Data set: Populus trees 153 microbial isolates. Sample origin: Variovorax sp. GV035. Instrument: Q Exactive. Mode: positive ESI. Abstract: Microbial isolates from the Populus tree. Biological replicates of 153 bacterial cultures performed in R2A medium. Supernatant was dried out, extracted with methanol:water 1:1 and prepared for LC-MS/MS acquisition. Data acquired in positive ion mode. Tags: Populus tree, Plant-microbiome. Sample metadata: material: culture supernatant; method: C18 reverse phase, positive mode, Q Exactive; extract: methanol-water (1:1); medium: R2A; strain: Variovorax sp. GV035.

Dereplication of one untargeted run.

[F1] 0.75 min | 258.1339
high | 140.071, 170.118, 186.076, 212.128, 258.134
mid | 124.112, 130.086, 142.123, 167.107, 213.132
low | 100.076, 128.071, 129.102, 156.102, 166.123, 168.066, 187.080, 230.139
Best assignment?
C12H20NO5+; most likely C12H19NO5 as [M+H]+. No structure assigned.
Peak assignments: m/z 124.112 C8H14N+; m/z 130.086 C6H12NO2+; m/z 140.071 C7H10NO2+; m/z 142.123 C8H16NO+; m/z 167.107 C10H15O2+ (loss of C2H5NO3); m/z 170.118 C9H16NO2+ (loss of C3H4O3); m/z 186.076 C8H12NO4+ (loss of C4H8O); m/z 212.128 C11H18NO3+ (loss of CH2O2); m/z 230.139 C11H20NO4+ (loss of CO); m/z 258.134 C12H20NO5+ precursor

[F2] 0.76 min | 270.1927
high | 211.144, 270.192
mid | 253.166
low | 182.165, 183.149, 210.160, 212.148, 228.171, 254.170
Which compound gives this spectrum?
C12H24N5O2+; most likely C12H23N5O2 as [M+H]+. No structure assigned. Class: Carboxylic acids and derivatives.
Peak assignments: m/z 183.149 C10H19N2O+ (loss of C2H5N3O); m/z 210.160 C11H20N3O+ (loss of CH4N2O); m/z 211.144 C11H19N2O2+ (loss of CH5N3); m/z 253.166 C12H21N4O2+ (loss of NH3); m/z 270.192 C12H24N5O2+ precursor
Structure candidates for C12H23N5O2 [M+H]+, most likely first: cyclo(L-Leu-Arg), CC(C)CC1NC(=O)C(CCCNC(=N)N)NC1=O 0.43; CCC(C)C1NC(=O)C(CCCNC(=N)N)NC1=O (in silico) 0.04; other 0.53

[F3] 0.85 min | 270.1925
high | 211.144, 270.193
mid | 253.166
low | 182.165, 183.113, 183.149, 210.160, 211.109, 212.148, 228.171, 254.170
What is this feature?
C12H24N5O2+; most likely C12H23N5O2 as [M+H]+. No structure assigned. Class: Carboxylic acids and derivatives.
Peak assignments: m/z 183.149 C10H19N2O+ (loss of C2H5N3O); m/z 210.160 C11H20N3O+ (loss of CH4N2O); m/z 211.144 C11H19N2O2+ (loss of CH5N3); m/z 253.166 C12H21N4O2+ (loss of NH3); m/z 270.193 C12H24N5O2+ precursor
Structure candidates for C12H23N5O2 [M+H]+, most likely first: cyclo(L-Leu-Arg), CC(C)CC1NC(=O)C(CCCNC(=N)N)NC1=O 0.43; CCC(C)C1NC(=O)C(CCCNC(=N)N)NC1=O (in silico) 0.04; other 0.53

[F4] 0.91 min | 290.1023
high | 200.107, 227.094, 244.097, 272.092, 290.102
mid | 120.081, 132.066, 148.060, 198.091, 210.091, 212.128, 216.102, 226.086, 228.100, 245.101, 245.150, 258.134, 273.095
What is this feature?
C15H16NO5+; most likely C15H15NO5 as [M+H]+. No structure assigned.
Peak assignments: m/z 132.066 C5H10NO3+; m/z 148.060 C5H10NO4+; m/z 198.091 C13H12NO+ (loss of C2H4O4); m/z 200.107 C13H14NO+ (loss of C2H2O4); m/z 210.091 C14H12NO+ (loss of CH4O4); m/z 216.102 C13H14NO2+ (loss of C2H2O3); m/z 226.086 C14H12NO2+ (loss of CH2O2 + H2O); m/z 227.094 C14H13NO2+•; m/z 244.097 C14H14NO3+ (loss of CH2O2); m/z 272.092 C15H14NO4+ (loss of H2O); m/z 290.102 C15H16NO5+ precursor

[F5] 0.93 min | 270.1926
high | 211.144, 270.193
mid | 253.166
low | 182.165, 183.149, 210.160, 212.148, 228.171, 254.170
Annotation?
C12H24N5O2+; most likely C12H23N5O2 as [M+H]+. No structure assigned. Class: Carboxylic acids and derivatives.
Peak assignments: m/z 183.149 C10H19N2O+ (loss of C2H5N3O); m/z 210.160 C11H20N3O+ (loss of CH4N2O); m/z 211.144 C11H19N2O2+ (loss of CH5N3); m/z 253.166 C12H21N4O2+ (loss of NH3); m/z 270.193 C12H24N5O2+ precursor
Structure candidates for C12H23N5O2 [M+H]+, most likely first: cyclo(L-Leu-Arg), CC(C)CC1NC(=O)C(CCCNC(=N)N)NC1=O 0.43; CCC(C)C1NC(=O)C(CCCNC(=N)N)NC1=O (in silico) 0.04; other 0.53

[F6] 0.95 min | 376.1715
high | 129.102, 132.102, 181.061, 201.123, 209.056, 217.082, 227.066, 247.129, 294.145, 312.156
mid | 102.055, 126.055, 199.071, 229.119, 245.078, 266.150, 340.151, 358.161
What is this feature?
C15H26N3O8+; most likely C15H25N3O8 as [M+H]+. No structure assigned.
Peak assignments: m/z 102.055 C4H8NO2+; m/z 126.055 C6H8NO2+; m/z 132.102 C6H14NO2+; m/z 181.061 C8H9N2O3+; m/z 199.071 C8H11N2O4+; m/z 201.123 C9H17N2O3+; m/z 217.082 C8H13N2O5+; m/z 227.066 C9H11N2O5+; m/z 229.119 C10H17N2O4+; m/z 245.078 C9H13N2O6+; m/z 247.129 C10H19N2O5+; m/z 266.150 C13H20N3O3+; m/z 294.145 C14H20N3O4+ (loss of CH6O4); m/z 312.156 C14H22N3O5+ (loss of CH2O2 + H2O); m/z 340.151 C15H22N3O6+ (loss of 2 H2O); m/z 358.161 C15H24N3O7+ (loss of H2O)

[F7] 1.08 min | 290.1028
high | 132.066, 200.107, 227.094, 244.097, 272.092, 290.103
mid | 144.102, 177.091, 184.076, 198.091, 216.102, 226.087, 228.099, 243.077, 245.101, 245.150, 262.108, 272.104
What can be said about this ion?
Ion formula C15H16NO5+; adduct and structure open.
Peak assignments: m/z 132.066 C5H10NO3+; m/z 177.091 C11H13O2+; m/z 184.076 C12H10NO+; m/z 198.091 C13H12NO+ (loss of C2H4O4); m/z 200.107 C13H14NO+ (loss of C2H2O4); m/z 216.102 C13H14NO2+ (loss of C2H2O3); m/z 226.087 C14H12NO2+ (loss of CH2O2 + H2O); m/z 227.094 C14H13NO2+•; m/z 244.097 C14H14NO3+ (loss of CH2O2); m/z 262.108 C14H16NO4+ (loss of CO); m/z 272.092 C15H14NO4+ (loss of H2O); m/z 290.103 C15H16NO5+ precursor

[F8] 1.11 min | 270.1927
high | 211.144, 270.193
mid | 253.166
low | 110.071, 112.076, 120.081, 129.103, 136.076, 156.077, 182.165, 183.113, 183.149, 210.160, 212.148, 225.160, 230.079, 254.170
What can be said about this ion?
C12H24N5O2+; most likely C12H23N5O2 as [M+H]+. No structure assigned. Class: Carboxylic acids and derivatives.
Peak assignments: m/z 136.076 C8H10NO+; m/z 183.113 C9H15N2O2+ (loss of C3H9N3); m/z 183.149 C10H19N2O+ (loss of C2H5N3O); m/z 210.160 C11H20N3O+ (loss of CH4N2O); m/z 211.144 C11H19N2O2+ (loss of CH5N3); m/z 253.166 C12H21N4O2+ (loss of NH3); m/z 270.193 C12H24N5O2+ precursor
Structure candidates for C12H23N5O2 [M+H]+, most likely first: cyclo(L-Leu-Arg), CC(C)CC1NC(=O)C(CCCNC(=N)N)NC1=O 0.42; CCC(C)C1NC(=O)C(CCCNC(=N)N)NC1=O (in silico) 0.04; other 0.54

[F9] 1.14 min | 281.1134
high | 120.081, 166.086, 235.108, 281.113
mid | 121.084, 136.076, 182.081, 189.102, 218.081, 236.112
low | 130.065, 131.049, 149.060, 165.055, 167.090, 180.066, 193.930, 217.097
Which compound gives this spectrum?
Tentative: Asp-Phe (C13H16N2O5, [M+H]+), NC(CC(=O)O)C(O)=NC(Cc1ccccc1)C(=O)O, or a close isomer. Belongs to Organic acids and derivatives / Carboxylic acids and derivatives.
Peak assignments: m/z 130.065 C9H8N+; m/z 131.049 C9H7O+; m/z 149.060 C9H9O2+; m/z 166.086 C9H12NO2+; m/z 217.097 C12H13N2O2+ (loss of CH2O2 + H2O); m/z 235.108 C12H15N2O3+ (loss of CH2O2); m/z 281.113 C13H17N2O5+ precursor

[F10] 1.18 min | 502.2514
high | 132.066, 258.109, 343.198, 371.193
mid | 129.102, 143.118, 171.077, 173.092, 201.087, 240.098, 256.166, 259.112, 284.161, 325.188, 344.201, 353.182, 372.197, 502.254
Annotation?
C21H36N5O9+; most likely C21H35N5O9 as [M+H]+. No structure assigned.
Peak assignments: m/z 132.066 C5H10NO3+; m/z 143.118 C7H15N2O+; m/z 171.077 C7H11N2O3+; m/z 173.092 C7H13N2O3+; m/z 201.087 C8H13N2O4+; m/z 240.098 C10H14N3O4+; m/z 256.166 C12H22N3O3+; m/z 258.109 C10H16N3O5+; m/z 284.161 C13H22N3O4+; m/z 325.188 C15H25N4O4+; m/z 343.198 C15H27N4O5+; m/z 371.193 C16H27N4O6+; m/z 502.254 C21H36N5O9+ precursor

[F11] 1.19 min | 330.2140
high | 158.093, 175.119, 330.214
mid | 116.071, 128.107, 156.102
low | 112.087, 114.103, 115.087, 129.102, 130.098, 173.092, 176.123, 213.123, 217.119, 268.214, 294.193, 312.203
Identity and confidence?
C14H28N5O4+; most likely C14H27N5O4 as [M+H]+. No structure assigned.
Peak assignments: m/z 112.087 C5H10N3+; m/z 114.103 C5H12N3+; m/z 115.087 C5H11N2O+; m/z 116.071 C5H10NO2+; m/z 128.107 C7H14NO+; m/z 156.102 C8H14NO2+; m/z 158.093 C6H12N3O2+; m/z 175.119 C6H15N4O2+; m/z 213.123 C10H17N2O3+; m/z 312.203 C14H26N5O3+ (loss of H2O); m/z 330.214 C14H28N5O4+ precursor

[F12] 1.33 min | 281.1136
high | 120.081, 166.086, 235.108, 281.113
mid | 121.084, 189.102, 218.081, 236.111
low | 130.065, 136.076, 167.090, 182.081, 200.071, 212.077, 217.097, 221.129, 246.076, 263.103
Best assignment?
[M+H]+ of C13H16N2O5. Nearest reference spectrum Asp-Phe, NC(CC(=O)O)C(O)=NC(Cc1ccccc1)C(=O)O; the fit is partial, so an isomer is as likely.
Peak assignments: m/z 130.065 C9H8N+; m/z 166.086 C9H12NO2+; m/z 200.071 C12H10NO2+ (loss of CH7NO3); m/z 217.097 C12H13N2O2+ (loss of CH2O2 + H2O); m/z 235.108 C12H15N2O3+ (loss of CH2O2); m/z 246.076 C13H12NO4+ (loss of H2O + NH3); m/z 281.113 C13H17N2O5+ precursor

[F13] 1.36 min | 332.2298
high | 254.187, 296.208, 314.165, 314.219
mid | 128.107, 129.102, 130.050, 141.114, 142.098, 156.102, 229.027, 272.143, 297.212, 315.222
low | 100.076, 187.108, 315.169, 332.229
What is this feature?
Ion formula C14H30N5O4+; adduct and structure open. Another ion of the same compound would help confirm this.
Peak assignments: m/z 128.107 C7H14NO+; m/z 130.050 C5H8NO3+; m/z 141.114 C6H13N4+; m/z 142.098 C6H12N3O+; m/z 156.102 C8H14NO2+; m/z 254.187 C13H24N3O2+ (loss of CH6N2O2); m/z 296.208 C14H26N5O2+ (loss of 2 H2O); m/z 314.219 C14H28N5O3+ (loss of H2O); m/z 332.229 C14H30N5O4+ precursor

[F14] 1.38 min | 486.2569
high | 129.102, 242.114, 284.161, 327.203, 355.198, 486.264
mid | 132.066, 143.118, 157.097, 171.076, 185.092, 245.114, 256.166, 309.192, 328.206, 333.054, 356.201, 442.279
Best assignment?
C21H36N5O8+; most likely C21H35N5O8 as [M+H]+. No structure assigned. Class: Carboxylic acids and derivatives.
Peak assignments: m/z 132.066 C5H10NO3+; m/z 143.118 C7H15N2O+; m/z 157.097 C7H13N2O2+; m/z 171.076 C7H11N2O3+; m/z 185.092 C8H13N2O3+; m/z 242.114 C10H16N3O4+; m/z 245.114 C10H17N2O5+; m/z 256.166 C12H22N3O3+; m/z 284.161 C13H22N3O4+; m/z 355.198 C16H27N4O5+

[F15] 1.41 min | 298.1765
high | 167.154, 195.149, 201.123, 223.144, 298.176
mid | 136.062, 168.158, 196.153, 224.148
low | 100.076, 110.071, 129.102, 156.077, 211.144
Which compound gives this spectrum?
Ion formula probably C14H24N3O4+.
Peak assignments: m/z 167.154 C10H19N2+; m/z 195.149 C11H19N2O+; m/z 201.123 C9H17N2O3+ (loss of C5H7NO); m/z 223.144 C12H19N2O2+ (loss of C2H5NO2); m/z 298.176 C14H24N3O4+ precursor

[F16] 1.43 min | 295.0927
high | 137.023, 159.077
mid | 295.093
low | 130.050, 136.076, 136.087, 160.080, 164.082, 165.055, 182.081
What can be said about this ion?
Ion formula probably C13H15N2O6+.
Peak assignments: m/z 136.076 C8H10NO+; m/z 137.023 C7H5O3+; m/z 159.077 C6H11N2O3+; m/z 295.093 C13H15N2O6+ precursor

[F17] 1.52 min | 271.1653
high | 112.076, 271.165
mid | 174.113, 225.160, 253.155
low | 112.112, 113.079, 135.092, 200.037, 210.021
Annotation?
C13H23N2O4+; most likely C13H22N2O4 as [M+H]+. No structure assigned. Class: Carboxylic acids and derivatives.
Peak assignments: m/z 112.076 C6H10NO+; m/z 174.113 C8H16NO3+ (loss of C5H7NO); m/z 225.160 C12H21N2O2+ (loss of CH2O2); m/z 253.155 C13H21N2O3+ (loss of H2O); m/z 271.165 C13H23N2O4+ precursor

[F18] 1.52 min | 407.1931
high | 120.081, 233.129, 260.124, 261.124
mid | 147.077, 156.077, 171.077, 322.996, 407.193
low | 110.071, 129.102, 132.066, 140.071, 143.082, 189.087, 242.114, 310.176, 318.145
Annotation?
C19H27N4O6+; most likely C19H26N4O6 as [M+H]+. No structure assigned.
Peak assignments: m/z 110.071 C5H8N3+; m/z 147.077 C5H11N2O3+; m/z 156.077 C6H10N3O2+; m/z 171.077 C7H11N2O3+; m/z 233.129 C13H17N2O2+; m/z 260.124 C10H18N3O5+; m/z 261.124 C14H17N2O3+; m/z 407.193 C19H27N4O6+ precursor

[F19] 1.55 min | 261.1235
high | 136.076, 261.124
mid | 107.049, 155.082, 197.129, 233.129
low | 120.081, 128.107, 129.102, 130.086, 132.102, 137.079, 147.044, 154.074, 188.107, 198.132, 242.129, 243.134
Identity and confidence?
Ion formula C14H17N2O3+; adduct and structure open. Class: Carboxylic acids and derivatives.
Peak assignments: m/z 107.049 C7H7O+; m/z 130.086 C6H12NO2+; m/z 136.076 C8H10NO+; m/z 147.044 C9H7O2+; m/z 155.082 C7H11N2O2+; m/z 233.129 C13H17N2O2+ (loss of CO); m/z 261.124 C14H17N2O3+ precursor

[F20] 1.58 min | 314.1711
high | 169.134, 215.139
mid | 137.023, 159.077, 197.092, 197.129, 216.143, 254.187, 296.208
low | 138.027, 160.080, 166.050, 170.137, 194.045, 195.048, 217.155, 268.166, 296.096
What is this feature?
C14H24N3O5+; most likely C14H23N3O5 as [M+H]+. No structure assigned.
Peak assignments: m/z 137.023 C7H5O3+; m/z 159.077 C6H11N2O3+; m/z 169.134 C9H17N2O+; m/z 197.092 C9H13N2O3+; m/z 197.129 C10H17N2O2+; m/z 215.139 C10H19N2O3+ (loss of C4H5NO2)
Structure candidates for C14H23N3O5 [M+H]+, most likely first: CC(=O)NCC(=O)N1CCCC1C(=O)NC(C(=O)O)C(C)C (in silico) 0.15; other 0.85

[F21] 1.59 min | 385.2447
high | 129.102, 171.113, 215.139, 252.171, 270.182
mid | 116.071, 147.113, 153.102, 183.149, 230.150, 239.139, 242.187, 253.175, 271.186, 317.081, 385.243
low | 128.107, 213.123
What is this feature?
C18H33N4O5+; most likely C18H32N4O5 as [M+H]+. No structure assigned. Class: Carboxylic acids and derivatives.
Peak assignments: m/z 116.071 C5H10NO2+; m/z 128.107 C7H14NO+; m/z 147.113 C6H15N2O2+; m/z 153.102 C8H13N2O+; m/z 171.113 C8H15N2O2+; m/z 183.149 C10H19N2O+; m/z 213.123 C10H17N2O3+; m/z 215.139 C10H19N2O3+; m/z 230.150 C10H20N3O3+; m/z 239.139 C12H19N2O3+; m/z 242.187 C12H24N3O2+; m/z 252.171 C13H22N3O2+; m/z 270.182 C13H24N3O3+; m/z 385.243 C18H33N4O5+ precursor
Structure candidates for C18H32N4O5 [M+H]+, most likely first: CC(=O)NC(CCCCN)C(=O)NC(C(=O)N1CCCC1C(=O)O)C(C)C (in silico) 0.16; other 0.84

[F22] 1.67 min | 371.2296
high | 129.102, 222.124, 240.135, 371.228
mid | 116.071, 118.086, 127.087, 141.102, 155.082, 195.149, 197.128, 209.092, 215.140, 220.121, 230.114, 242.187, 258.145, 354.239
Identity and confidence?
Ion formula probably C17H31N4O5+.
Peak assignments: m/z 116.071 C5H10NO2+; m/z 118.086 C5H12NO2+; m/z 127.087 C6H11N2O+; m/z 141.102 C7H13N2O+; m/z 155.082 C7H11N2O2+; m/z 195.149 C11H19N2O+; m/z 197.128 C10H17N2O2+; m/z 209.092 C10H13N2O3+; m/z 215.140 C10H19N2O3+; m/z 222.124 C11H16N3O2+; m/z 230.114 C9H16N3O4+; m/z 240.135 C11H18N3O3+; m/z 242.187 C12H24N3O2+; m/z 258.145 C11H20N3O4+; m/z 371.228 C17H31N4O5+ precursor

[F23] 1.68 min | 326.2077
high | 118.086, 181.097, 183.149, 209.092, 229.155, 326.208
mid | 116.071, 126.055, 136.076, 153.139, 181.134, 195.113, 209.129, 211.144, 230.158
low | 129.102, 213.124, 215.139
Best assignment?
C16H28N3O4+; most likely C16H27N3O4 as [M+H]+. No structure assigned. Class: Polypeptides.
Peak assignments: m/z 116.071 C5H10NO2+; m/z 118.086 C5H12NO2+; m/z 126.055 C6H8NO2+; m/z 136.076 C8H10NO+; m/z 153.139 C9H17N2+; m/z 181.097 C9H13N2O2+; m/z 181.134 C10H17N2O+; m/z 183.149 C10H19N2O+; m/z 195.113 C10H15N2O2+; m/z 209.092 C10H13N2O3+; m/z 209.129 C11H17N2O2+; m/z 211.144 C11H19N2O2+; m/z 213.124 C10H17N2O3+; m/z 229.155 C11H21N2O3+ (loss of C5H7NO); m/z 326.208 C16H28N3O4+ precursor
Structure candidates for C16H27N3O4 [M+H]+, most likely first: Pro-Pro-Ile, CCC(C)C(NC(=O)C1CCCN1C(=O)C1CCCN1)C(=O)O 0.20; Pro-Pro-Leu, CC(C)CC(NC(=O)C1CCCN1C(=O)C1CCCN1)C(=O)O 0.08; other 0.72

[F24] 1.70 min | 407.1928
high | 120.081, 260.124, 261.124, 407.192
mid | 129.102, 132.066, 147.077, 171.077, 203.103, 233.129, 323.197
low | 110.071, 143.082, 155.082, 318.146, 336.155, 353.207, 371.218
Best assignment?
C19H27N4O6+; most likely C19H26N4O6 as [M+H]+. No structure assigned.
Peak assignments: m/z 132.066 C5H10NO3+; m/z 147.077 C5H11N2O3+; m/z 155.082 C7H11N2O2+; m/z 171.077 C7H11N2O3+; m/z 203.103 C8H15N2O4+; m/z 233.129 C13H17N2O2+; m/z 260.124 C10H18N3O5+; m/z 261.124 C14H17N2O3+; m/z 323.197 C17H27N2O4+ (loss of C2N2O2); m/z 407.192 C19H27N4O6+ precursor

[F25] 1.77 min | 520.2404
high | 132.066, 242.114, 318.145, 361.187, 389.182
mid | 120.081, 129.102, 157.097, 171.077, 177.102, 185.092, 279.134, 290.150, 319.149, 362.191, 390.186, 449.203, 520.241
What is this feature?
C24H34N5O8+; most likely C24H33N5O8 as [M+H]+. No structure assigned. Class: Carboxylic acids and derivatives.
Peak assignments: m/z 132.066 C5H10NO3+; m/z 157.097 C7H13N2O2+; m/z 171.077 C7H11N2O3+; m/z 177.102 C10H13N2O+; m/z 185.092 C8H13N2O3+; m/z 242.114 C10H16N3O4+; m/z 279.134 C14H19N2O4+; m/z 290.150 C15H20N3O3+; m/z 318.145 C16H20N3O4+; m/z 389.182 C19H25N4O5+; m/z 449.203 C21H29N4O7+ (loss of C3H5NO); m/z 520.241 C24H34N5O8+ precursor
Structure candidates for C24H33N5O8 [M+H]+, most likely first: CC(N)C(=O)N1CC(O)CC1C(=O)NCC(=O)NC(Cc1ccccc1)C(=O)N1CC(O)CC1C(=O)O (in silico) 0.17; other 0.83

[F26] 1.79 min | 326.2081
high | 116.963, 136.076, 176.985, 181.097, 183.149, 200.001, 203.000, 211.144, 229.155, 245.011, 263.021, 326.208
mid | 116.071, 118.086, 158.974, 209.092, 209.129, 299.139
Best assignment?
C16H28N3O4+; most likely C16H27N3O4 as [M+H]+. No structure assigned.
Peak assignments: m/z 116.071 C5H10NO2+; m/z 118.086 C5H12NO2+; m/z 136.076 C8H10NO+; m/z 181.097 C9H13N2O2+; m/z 183.149 C10H19N2O+; m/z 209.092 C10H13N2O3+; m/z 209.129 C11H17N2O2+; m/z 211.144 C11H19N2O2+; m/z 229.155 C11H21N2O3+ (loss of C5H7NO); m/z 326.208 C16H28N3O4+ precursor

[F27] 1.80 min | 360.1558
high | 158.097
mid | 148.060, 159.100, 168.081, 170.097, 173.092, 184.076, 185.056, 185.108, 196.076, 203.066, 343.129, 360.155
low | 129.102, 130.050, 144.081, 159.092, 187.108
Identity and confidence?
C18H22N3O5+; most likely C18H21N3O5 as [M+H]+. No structure assigned.
Peak assignments: m/z 148.060 C5H10NO4+; m/z 158.097 C11H12N+; m/z 168.081 C12H10N+; m/z 170.097 C12H12N+; m/z 173.092 C7H13N2O3+; m/z 184.076 C12H10NO+; m/z 185.056 C7H9N2O4+; m/z 185.108 C12H13N2+; m/z 187.108 C8H15N2O3+; m/z 196.076 C13H10NO+; m/z 203.066 C7H11N2O5+; m/z 343.129 C18H19N2O5+ (loss of NH3); m/z 360.155 C18H22N3O5+ precursor
Structure candidates for C18H21N3O5 [M+H]+, most likely first: CC1NC(C(=O)NC(CCC(=O)O)C(=O)O)Cc2c1[nH]c1ccccc21 (in silico) 0.14; other 0.86

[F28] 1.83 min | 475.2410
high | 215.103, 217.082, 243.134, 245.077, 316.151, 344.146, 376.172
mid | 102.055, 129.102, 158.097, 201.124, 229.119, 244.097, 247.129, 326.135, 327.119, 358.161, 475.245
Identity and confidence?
C20H35N4O9+; most likely C20H34N4O9 as [M+H]+. No structure assigned. Class: Polypeptides.
Peak assignments: m/z 102.055 C4H8NO2+; m/z 158.097 C11H12N+; m/z 201.124 C9H17N2O3+; m/z 215.103 C9H15N2O4+; m/z 217.082 C8H13N2O5+; m/z 229.119 C10H17N2O4+; m/z 243.134 C11H19N2O4+; m/z 244.097 C14H14NO3+; m/z 245.077 C9H13N2O6+; m/z 247.129 C10H19N2O5+; m/z 316.151 C13H22N3O6+; m/z 326.135 C14H20N3O6+; m/z 327.119 C14H19N2O7+; m/z 344.146 C14H22N3O7+; m/z 358.161 C15H24N3O7+; m/z 376.172 C15H26N3O8+ (loss of C5H9NO); m/z 475.245 C20H35N4O9+ precursor

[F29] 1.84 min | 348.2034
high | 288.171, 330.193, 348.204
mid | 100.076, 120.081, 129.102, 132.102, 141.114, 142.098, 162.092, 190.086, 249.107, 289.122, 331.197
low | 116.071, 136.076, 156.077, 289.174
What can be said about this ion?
Precursor ion composition C17H26N5O3+; no structure assigned.
Peak assignments: m/z 100.076 C5H10NO+; m/z 116.071 C5H10NO2+; m/z 132.102 C6H14NO2+; m/z 136.076 C8H10NO+; m/z 141.114 C6H13N4+; m/z 142.098 C6H12N3O+; m/z 156.077 C6H10N3O2+; m/z 162.092 C10H12NO+; m/z 190.086 C11H12NO2+; m/z 288.171 C16H22N3O2+ (loss of CH4N2O); m/z 330.193 C17H24N5O2+ (loss of H2O); m/z 348.204 C17H26N5O3+ precursor
